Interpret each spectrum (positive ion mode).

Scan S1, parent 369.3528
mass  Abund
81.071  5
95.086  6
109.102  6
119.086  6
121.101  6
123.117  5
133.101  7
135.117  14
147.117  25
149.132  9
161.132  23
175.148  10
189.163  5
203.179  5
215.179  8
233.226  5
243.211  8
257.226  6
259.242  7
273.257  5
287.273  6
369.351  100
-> Composition C27H45+; not identified further. Confidence 1.00. tR 541 s.
Annotated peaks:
  369.351 precursor
  287.273 C21H35+ (C6H10 lost)
  273.257 C20H33+ (C7H12 lost)
  259.242 C19H31+
  257.226 C19H29+
  243.211 C18H27+
  233.226 C17H29+
  215.179 C16H23+
  203.179 C15H23+
  189.163 C14H21+
  175.148 C13H19+
  161.132 C12H17+
  149.132 C11H17+
  147.117 C11H15+
  135.117 C10H15+
  133.101 C10H13+
  123.117 C9H15+
  121.101 C9H13+
  119.086 C9H11+
  109.102 C8H13+
  95.086 C7H11+
  81.071 C6H9+

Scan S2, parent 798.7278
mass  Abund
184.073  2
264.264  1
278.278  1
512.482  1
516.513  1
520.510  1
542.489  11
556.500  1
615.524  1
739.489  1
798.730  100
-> Unknown. tR 581 s.

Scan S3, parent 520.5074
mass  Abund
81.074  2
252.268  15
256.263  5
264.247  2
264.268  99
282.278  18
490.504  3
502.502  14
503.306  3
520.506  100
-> Level 3: Cer 18:1;O2/16:0 | C34H67NO3 | [M+H-H2O]+. Double-bond positions are not determined. tR 600 s.
Annotated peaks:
  520.506 precursor
  502.502 C34H64NO+ (H2O lost)
  282.278 C18H36NO+
  264.268 C18H34N+
  256.263 C16H34NO+
  252.268 C17H34N+

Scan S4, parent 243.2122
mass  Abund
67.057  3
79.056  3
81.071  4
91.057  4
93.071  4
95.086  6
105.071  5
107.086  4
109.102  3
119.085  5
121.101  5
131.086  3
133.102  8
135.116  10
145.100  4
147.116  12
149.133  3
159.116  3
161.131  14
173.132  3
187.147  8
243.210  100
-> Composition C18H27+; not identified further. Confidence 1.00. tR 644 s.
Annotated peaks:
  243.210 precursor
  187.147 C14H19+ (C4H8 lost)
  173.132 C13H17+ (C5H10 lost)
  161.131 C12H17+ (C6H10 lost)
  159.116 C12H15+ (C6H12 lost)
  149.133 C11H17+ (C7H10 lost)
  147.116 C11H15+ (C7H12 lost)
  145.100 C11H13+ (C7H14 lost)
  135.116 C10H15+
  133.102 C10H13+
  131.086 C10H11+
  121.101 C9H13+
  119.085 C9H11+
  109.102 C8H13+
  107.086 C8H11+
  105.071 C8H9+
  95.086 C7H11+
  93.071 C7H9+
  81.071 C6H9+

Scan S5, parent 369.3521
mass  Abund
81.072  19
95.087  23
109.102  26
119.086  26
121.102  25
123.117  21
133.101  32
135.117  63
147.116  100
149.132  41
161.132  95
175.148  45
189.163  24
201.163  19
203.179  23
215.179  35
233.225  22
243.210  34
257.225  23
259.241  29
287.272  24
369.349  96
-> Composition C27H45+; not identified further. Confidence 1.00. tR 645 s.
Annotated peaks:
  369.349 precursor
  287.272 C21H35+ (C6H10 lost)
  259.241 C19H31+
  257.225 C19H29+
  243.210 C18H27+
  233.225 C17H29+
  215.179 C16H23+
  203.179 C15H23+
  201.163 C15H21+
  189.163 C14H21+
  175.148 C13H19+
  161.132 C12H17+
  149.132 C11H17+
  147.116 C11H15+
  135.117 C10H15+
  133.101 C10H13+
  123.117 C9H15+
  121.102 C9H13+
  119.086 C9H11+
  109.102 C8H13+
  95.087 C7H11+

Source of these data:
Organism or sample type: Ovis aries
This injection: material: plasma; dose: low; treatment: gestational BPA
Project: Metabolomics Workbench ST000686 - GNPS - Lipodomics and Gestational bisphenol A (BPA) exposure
Tags: Metabolomics Workbench, ST000686, MS analysis
